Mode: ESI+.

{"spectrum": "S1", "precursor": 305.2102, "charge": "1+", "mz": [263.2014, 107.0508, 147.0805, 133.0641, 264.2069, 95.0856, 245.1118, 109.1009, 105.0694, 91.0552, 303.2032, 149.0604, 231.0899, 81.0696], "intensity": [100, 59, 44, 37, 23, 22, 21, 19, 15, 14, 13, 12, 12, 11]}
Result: Likely formula C19H28O3 ([M+H]+, ion C19H29O3+). Eluted at 9.5 min.
Peak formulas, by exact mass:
  81.0696 C6H9+
  95.0856 C7H11+
  105.0694 C8H9+
  109.1009 C8H13+ (C11H16O3 lost)
  133.0641 C9H9O+ (C10H20O2 lost)
  147.0805 C10H11O+ (C9H18O2 lost)
  149.0604 C9H9O2+ (C10H20O lost)
  263.2014 C17H27O2+ (C2H2O lost)

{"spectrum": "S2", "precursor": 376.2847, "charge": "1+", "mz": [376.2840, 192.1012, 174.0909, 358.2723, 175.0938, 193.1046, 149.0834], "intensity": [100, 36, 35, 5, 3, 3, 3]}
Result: Ion formula probably C23H38NO3+. Eluted at 9.5 min.
Peak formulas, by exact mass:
  174.0909 C11H12NO+
  192.1012 C11H14NO2+ (C12H24O lost)
  358.2723 C23H36NO2+ (H2O lost)
  376.2840 C23H38NO3+ precursor

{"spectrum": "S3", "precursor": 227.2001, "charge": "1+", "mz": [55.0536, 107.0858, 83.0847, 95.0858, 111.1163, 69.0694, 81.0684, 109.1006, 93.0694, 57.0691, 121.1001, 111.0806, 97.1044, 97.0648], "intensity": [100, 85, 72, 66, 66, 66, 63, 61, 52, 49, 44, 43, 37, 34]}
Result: The ion is C14H27O2+. Eluted at 9.5 min.
Peak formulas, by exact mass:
  55.0536 C4H7+ (C10H20O2 lost)
  57.0691 C4H9+ (C10H18O2 lost)
  69.0694 C5H9+ (C9H18O2 lost)
  83.0847 C6H11+ (C8H16O2 lost)
  93.0694 C7H9+ (C7H18O2 lost)
  95.0858 C7H11+ (C7H16O2 lost)
  97.0648 C6H9O+ (C8H18O lost)
  107.0858 C8H11+ (C6H16O2 lost)
  109.1006 C8H13+ (C6H14O2 lost)
  111.0806 C7H11O+ (C7H16O lost)
  111.1163 C8H15+ (C6H12O2 lost)

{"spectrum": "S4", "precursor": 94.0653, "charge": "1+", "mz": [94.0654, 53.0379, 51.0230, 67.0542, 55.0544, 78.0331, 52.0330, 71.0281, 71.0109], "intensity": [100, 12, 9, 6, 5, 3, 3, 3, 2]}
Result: The ion is C6H8N+. Eluted at 9.5 min.
Peak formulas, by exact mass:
  51.0230 C4H3+ (C2H5N lost)
  53.0379 C4H5+ (C2H3N lost)
  55.0544 C4H7+ (C2HN lost)
  67.0542 C5H7+ (HCN lost)
  78.0331 C5H4N+ (CH4 lost)
  94.0654 C6H8N+ precursor

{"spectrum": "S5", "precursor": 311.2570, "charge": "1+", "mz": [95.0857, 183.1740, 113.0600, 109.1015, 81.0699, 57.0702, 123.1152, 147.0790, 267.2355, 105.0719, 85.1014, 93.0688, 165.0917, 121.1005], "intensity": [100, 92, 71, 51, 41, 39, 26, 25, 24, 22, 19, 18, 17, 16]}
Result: The ion is C19H35O3+. Eluted at 9.6 min.
Peak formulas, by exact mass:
  57.0702 C4H9+
  81.0699 C6H9+
  85.1014 C6H13+
  95.0857 C7H11+
  109.1015 C8H13+
  113.0600 C6H9O2+ (C13H26O lost)
  121.1005 C9H13+ (C10H22O3 lost)
  165.0917 C10H13O2+ (C9H22O lost)
  183.1740 C12H23O+ (C7H12O2 lost)

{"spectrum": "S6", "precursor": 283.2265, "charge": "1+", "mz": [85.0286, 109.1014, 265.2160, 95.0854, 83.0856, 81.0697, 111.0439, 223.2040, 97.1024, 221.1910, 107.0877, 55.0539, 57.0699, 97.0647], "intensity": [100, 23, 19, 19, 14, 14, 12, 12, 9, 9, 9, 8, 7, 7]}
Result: The ion is C17H31O3+. Eluted at 9.6 min.
Peak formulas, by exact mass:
  55.0539 C4H7+
  57.0699 C4H9+
  81.0697 C6H9+
  83.0856 C6H11+
  85.0286 C4H5O2+ (C13H26O lost)
  95.0854 C7H11+ (C10H20O3 lost)
  97.0647 C6H9O+ (C11H22O2 lost)
  109.1014 C8H13+ (C9H18O3 lost)
  111.0439 C6H7O2+ (C11H24O lost)
  221.1910 C15H25O+ (C2H6O2 lost)
  265.2160 C17H29O2+ (H2O lost)

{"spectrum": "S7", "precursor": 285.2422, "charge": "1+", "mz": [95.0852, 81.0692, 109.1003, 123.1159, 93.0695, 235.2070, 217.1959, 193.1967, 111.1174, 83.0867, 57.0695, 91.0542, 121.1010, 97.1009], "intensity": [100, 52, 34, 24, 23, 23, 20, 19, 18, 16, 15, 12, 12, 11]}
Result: The ion is C17H33O3+. Eluted at 9.7 min.
Peak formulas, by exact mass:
  57.0695 C4H9+
  81.0692 C6H9+
  91.0542 C7H7+ (C10H26O3 lost)
  93.0695 C7H9+ (C10H24O3 lost)
  95.0852 C7H11+ (C10H22O3 lost)
  97.1009 C7H13+ (C10H20O3 lost)
  109.1003 C8H13+ (C9H20O3 lost)
  111.1174 C8H15+ (C9H18O3 lost)
  121.1010 C9H13+ (C8H20O3 lost)
  123.1159 C9H15+ (C8H18O3 lost)
  217.1959 C16H25+ (CH8O3 lost)
  235.2070 C16H27O+ (CH6O2 lost)

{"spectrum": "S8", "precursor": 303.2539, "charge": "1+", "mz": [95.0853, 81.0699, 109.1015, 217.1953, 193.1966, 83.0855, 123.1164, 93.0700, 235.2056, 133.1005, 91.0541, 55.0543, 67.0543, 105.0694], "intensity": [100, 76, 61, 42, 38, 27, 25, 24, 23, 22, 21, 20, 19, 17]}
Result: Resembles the [M+H]+ spectrum of Nephrosteranic acid (CCCCCCCCCCCC1OC(=O)C(C)C1C(=O)O, m/z 299.2217); the precursor differs by +H4. That gives C17H34O4 ([M+H]+). The formula is firmer than the structure. Eluted at 9.8 min.
Peak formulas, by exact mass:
  55.0543 C4H7+
  67.0543 C5H7+
  81.0699 C6H9+
  83.0855 C6H11+
  91.0541 C7H7+
  93.0700 C7H9+
  95.0853 C7H11+
  105.0694 C8H9+ (C9H26O4 lost)
  109.1015 C8H13+ (C9H22O4 lost)
  123.1164 C9H15+ (C8H20O4 lost)
  133.1005 C10H13+ (C7H22O4 lost)
  217.1953 C16H25+ (CH10O4 lost)
  235.2056 C16H27O+ (CH8O3 lost)

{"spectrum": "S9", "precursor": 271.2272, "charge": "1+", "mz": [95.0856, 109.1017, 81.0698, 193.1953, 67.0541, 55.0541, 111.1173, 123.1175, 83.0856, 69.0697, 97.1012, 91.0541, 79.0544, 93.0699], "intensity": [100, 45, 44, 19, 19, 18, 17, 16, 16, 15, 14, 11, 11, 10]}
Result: Likely formula C16H30O3 ([M+H]+, ion C16H31O3+). Eluted at 9.8 min.
Peak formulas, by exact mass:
  55.0541 C4H7+
  67.0541 C5H7+
  69.0697 C5H9+
  79.0544 C6H7+ (C10H24O3 lost)
  81.0698 C6H9+ (C10H22O3 lost)
  83.0856 C6H11+ (C10H20O3 lost)
  91.0541 C7H7+ (C9H24O3 lost)
  93.0699 C7H9+ (C9H22O3 lost)
  95.0856 C7H11+ (C9H20O3 lost)
  97.1012 C7H13+ (C9H18O3 lost)
  109.1017 C8H13+ (C8H18O3 lost)
  111.1173 C8H15+ (C8H16O3 lost)
  123.1175 C9H15+ (C7H16O3 lost)
  193.1953 C14H25+ (C2H6O3 lost)

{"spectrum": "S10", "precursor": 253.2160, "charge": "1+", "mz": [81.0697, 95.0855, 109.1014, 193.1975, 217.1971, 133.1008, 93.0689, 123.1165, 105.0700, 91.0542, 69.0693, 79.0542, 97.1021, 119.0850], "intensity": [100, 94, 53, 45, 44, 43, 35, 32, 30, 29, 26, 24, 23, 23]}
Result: The ion is C16H29O2+. Eluted at 9.8 min.
Peak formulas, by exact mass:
  69.0693 C5H9+ (C11H20O2 lost)
  79.0542 C6H7+ (C10H22O2 lost)
  81.0697 C6H9+ (C10H20O2 lost)
  91.0542 C7H7+ (C9H22O2 lost)
  93.0689 C7H9+ (C9H20O2 lost)
  95.0855 C7H11+ (C9H18O2 lost)
  97.1021 C7H13+ (C9H16O2 lost)
  105.0700 C8H9+ (C8H20O2 lost)
  109.1014 C8H13+ (C8H16O2 lost)
  119.0850 C9H11+ (C7H18O2 lost)
  123.1165 C9H15+ (C7H14O2 lost)
  133.1008 C10H13+ (C6H16O2 lost)

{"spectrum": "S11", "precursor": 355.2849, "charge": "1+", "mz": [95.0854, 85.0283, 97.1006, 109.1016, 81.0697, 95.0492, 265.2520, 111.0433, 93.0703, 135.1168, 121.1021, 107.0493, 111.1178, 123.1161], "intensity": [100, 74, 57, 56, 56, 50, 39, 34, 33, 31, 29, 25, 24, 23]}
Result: Ion formula probably C21H39O4+. Eluted at 9.9 min.
Peak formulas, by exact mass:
  81.0697 C6H9+
  85.0283 C4H5O2+
  93.0703 C7H9+
  95.0492 C6H7O+
  95.0854 C7H11+
  97.1006 C7H13+
  107.0493 C7H7O+
  109.1016 C8H13+
  111.0433 C6H7O2+
  111.1178 C8H15+
  121.1021 C9H13+
  123.1161 C9H15+
  135.1168 C10H15+
  265.2520 C18H33O+ (C3H6O3 lost)

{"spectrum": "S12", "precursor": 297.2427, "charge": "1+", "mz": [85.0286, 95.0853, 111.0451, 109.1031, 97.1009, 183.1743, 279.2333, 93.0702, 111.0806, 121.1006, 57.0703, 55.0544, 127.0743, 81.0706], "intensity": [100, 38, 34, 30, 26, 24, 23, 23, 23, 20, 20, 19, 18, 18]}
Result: The ion is C18H33O3+. Eluted at 9.9 min.
Peak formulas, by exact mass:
  55.0544 C4H7+
  57.0703 C4H9+
  81.0706 C6H9+
  85.0286 C4H5O2+
  93.0702 C7H9+
  95.0853 C7H11+
  97.1009 C7H13+
  111.0806 C7H11O+ (C11H22O2 lost)
  121.1006 C9H13+ (C9H20O3 lost)
  183.1743 C12H23O+ (C6H10O2 lost)
  279.2333 C18H31O2+ (H2O lost)

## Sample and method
Species: Dictyotales
Mass spectrometer: UHPLC-ESI-MS qTof
Preparation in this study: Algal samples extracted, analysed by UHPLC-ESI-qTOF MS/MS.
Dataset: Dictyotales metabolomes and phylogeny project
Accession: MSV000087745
